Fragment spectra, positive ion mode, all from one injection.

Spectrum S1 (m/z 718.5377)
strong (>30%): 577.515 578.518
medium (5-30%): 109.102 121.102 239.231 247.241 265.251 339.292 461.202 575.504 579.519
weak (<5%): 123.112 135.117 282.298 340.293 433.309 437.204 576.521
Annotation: PE 34:1, C39H76NO8P, [M+H]+; phosphatidylethanolamine by its class-specific fragments. Retention time: 733 s.
Peak assignments: 577.515 C37H69O4+; 575.504 C37H67O4+; 433.309 C23H46O5P+; 265.251 C18H33O+; 247.241 C18H31+; 121.102 C9H13+; 109.102 C8H13+

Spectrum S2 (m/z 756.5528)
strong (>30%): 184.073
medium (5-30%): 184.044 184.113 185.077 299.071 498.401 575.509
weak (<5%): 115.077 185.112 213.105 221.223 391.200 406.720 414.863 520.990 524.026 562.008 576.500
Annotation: Fragments are those of a phosphatidylcholine. Mass fits PC 34:3, C42H78NO8P, as [M+H]+. Retention time: 351 s.
Peak assignments: 184.113 C13H14N+; 184.073 C5H15NO4P+

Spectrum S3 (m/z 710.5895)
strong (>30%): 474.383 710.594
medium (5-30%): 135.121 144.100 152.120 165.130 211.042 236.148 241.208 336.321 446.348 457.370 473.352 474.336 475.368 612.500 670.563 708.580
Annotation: Fragments are those of a DGTS or DGTA betaine lipid. Mass fits DGTS 32:1, C42H79NO7, as [M+H]+. Retention time: 583 s.
Peak assignments: 710.594 precursor; 670.563 C39H76NO7+ (loss of C3H4); 612.500 C39H66NO4+ (loss of C3H14O3); 446.348 C24H48NO6+; 236.148 C10H22NO5+; 144.100 C7H14NO2+

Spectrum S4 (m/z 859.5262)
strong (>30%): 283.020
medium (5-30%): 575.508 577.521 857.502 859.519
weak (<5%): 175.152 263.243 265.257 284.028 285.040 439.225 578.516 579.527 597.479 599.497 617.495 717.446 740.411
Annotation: Ion C43H81NaO13P+, likely [M+Na]+ of C43H81O13P; structure open. Class: Glycerophospholipids. Confidence 0.92. Retention time: 731 s.
Peak assignments: 577.521 C37H69O4+

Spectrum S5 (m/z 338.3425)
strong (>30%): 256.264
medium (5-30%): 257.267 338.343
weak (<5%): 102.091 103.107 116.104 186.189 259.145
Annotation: Ion C22H44NO+, likely [M+H]+ of C22H43NO; structure open. Class: Fatty Acyls. Confidence 0.99. Retention time: 500 s.
Possible structures for C22H43NO [M+H]+ (probability): 55% N-cyclohexylhexadecanamide, CCCCCCCCCCCCCCCC(=O)NC1CCCCC1; 45% none of these
Peak assignments: 338.343 precursor; 256.264 C16H34NO+ (loss of C6H10)

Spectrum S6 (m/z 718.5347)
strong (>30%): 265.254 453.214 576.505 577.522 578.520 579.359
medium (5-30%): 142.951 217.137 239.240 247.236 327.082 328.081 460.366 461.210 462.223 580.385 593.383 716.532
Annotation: Lipid: PE 34:1 (C39H76NO8P, [M+H]+). Retention time: 596 s.
Peak assignments: 577.522 C37H69O4+; 265.254 C18H33O+

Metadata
Acquired on: maXis
Run type: blank
Method: reverse phase C18, ESI positive, maXis Q-TOF
Dataset: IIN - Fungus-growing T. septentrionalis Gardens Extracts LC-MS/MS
Tags: Trachymyrmex septentrionalis, Fungus-growing ants
